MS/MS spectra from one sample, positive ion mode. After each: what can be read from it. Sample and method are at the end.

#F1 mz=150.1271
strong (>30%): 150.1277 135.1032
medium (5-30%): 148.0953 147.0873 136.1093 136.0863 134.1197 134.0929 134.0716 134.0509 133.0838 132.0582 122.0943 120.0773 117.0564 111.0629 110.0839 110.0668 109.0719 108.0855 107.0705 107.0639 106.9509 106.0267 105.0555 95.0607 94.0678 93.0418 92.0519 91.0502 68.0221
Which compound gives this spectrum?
The ion is C10H16N+. Retention time: 16.3 min.
Annotated peaks: 150.1277: C10H16N+ precursor | 135.1032: C9H13N+•

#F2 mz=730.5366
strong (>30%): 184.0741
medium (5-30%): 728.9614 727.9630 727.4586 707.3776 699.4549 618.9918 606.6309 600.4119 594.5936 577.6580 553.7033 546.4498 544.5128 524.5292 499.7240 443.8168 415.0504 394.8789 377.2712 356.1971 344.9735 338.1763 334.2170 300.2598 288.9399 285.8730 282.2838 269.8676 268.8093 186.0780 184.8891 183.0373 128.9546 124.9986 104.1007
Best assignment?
Lipid: PC 32:2 (C40H76NO8P, [M+H]+). Retention time: 13.0 min.
Annotated peaks: 546.4498: C34H60NO4+ (C6H17O4P lost) | 377.2712: C26H35NO+• | 338.1763: C21H24NO3+ | 334.2170: C23H28NO+ | 124.9986: C2H6O4P+

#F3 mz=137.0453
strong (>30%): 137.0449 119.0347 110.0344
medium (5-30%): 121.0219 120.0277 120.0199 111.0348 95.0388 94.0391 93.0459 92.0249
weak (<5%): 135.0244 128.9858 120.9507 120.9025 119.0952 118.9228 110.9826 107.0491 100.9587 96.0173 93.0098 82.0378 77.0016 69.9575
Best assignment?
C5H5N4O+; most likely C5H4N4O as [M+H]+. No structure assigned. Retention time: 0.3 min.
Annotated peaks: 137.0449: C5H5N4O+ precursor | 119.0347: C5H3N4+ (H2O lost) | 110.0344: C4H4N3O+ (HCN lost) | 94.0391: C4H4N3+ (HNCO lost) | 92.0249: C4H2N3+ (CH3NO lost)
Candidates for C5H4N4O [M+H]+, with the chance of each: Hypoxanthine, Oc1ncnc2nc[nH]c12 0.23 | Allopurinol, Oc1ncnc2n[nH]cc12 0.12 | something else 0.65

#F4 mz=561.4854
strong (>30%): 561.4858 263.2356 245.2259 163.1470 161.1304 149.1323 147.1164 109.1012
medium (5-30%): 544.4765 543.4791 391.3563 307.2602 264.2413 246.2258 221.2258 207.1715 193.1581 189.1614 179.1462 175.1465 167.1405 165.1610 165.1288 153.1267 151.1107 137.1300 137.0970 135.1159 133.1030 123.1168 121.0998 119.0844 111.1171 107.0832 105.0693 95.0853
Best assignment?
The ion is C36H65O4+. Class: Fatty Acyls. Retention time: 11.0 min.
Annotated peaks: 561.4858: C36H65O4+ precursor | 543.4791: C36H63O3+ (H2O lost) | 391.3563: C26H47O2+ (C10H18O2 lost) | 307.2602: C20H35O2+ | 263.2356: C18H31O+ | 245.2259: C18H29+ | 221.2258: C16H29+ | 193.1581: C13H21O+ | 175.1465: C13H19+ | 163.1470: C12H19+ | 153.1267: C10H17O+ | 151.1107: C10H15O+ | 149.1323: C11H17+ | 147.1164: C11H15+ | 135.1159: C10H15+ | 123.1168: C9H15+ | 121.0998: C9H13+ | 119.0844: C9H11+ | 111.1171: C8H15+ | 109.1012: C8H13+ | 105.0693: C8H9+ | 95.0853: C7H11+

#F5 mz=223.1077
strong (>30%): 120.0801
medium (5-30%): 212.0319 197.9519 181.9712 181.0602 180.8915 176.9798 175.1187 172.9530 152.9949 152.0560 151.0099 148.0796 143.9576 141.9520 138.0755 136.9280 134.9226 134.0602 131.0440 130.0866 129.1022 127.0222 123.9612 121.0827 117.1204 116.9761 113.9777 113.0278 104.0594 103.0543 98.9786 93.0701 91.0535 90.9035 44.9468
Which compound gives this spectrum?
C11H15N2O3+; most likely C11H14N2O3 as [M+H]+. No structure assigned. Class: Carboxylic acids and derivatives. Retention time: 0.7 min.
Annotated peaks: 181.0602: C8H9N2O3+ (C3H6 lost) | 134.0602: C8H8NO+ (C3H7NO2 lost) | 131.0440: C4H7N2O3+ (C7H8 lost) | 130.0866: C6H12NO2+ (C5H3NO lost) | 103.0543: C8H7+ (C3H8N2O3 lost) | 93.0701: C7H9+ (C4H6N2O3 lost) | 91.0535: C7H7+ (C4H8N2O3 lost)

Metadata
Species: Mus musculus
Instrument: maXis
Preparation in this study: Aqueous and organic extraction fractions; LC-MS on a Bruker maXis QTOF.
Run details: extract: aqueous
Dataset: Mouse dataset
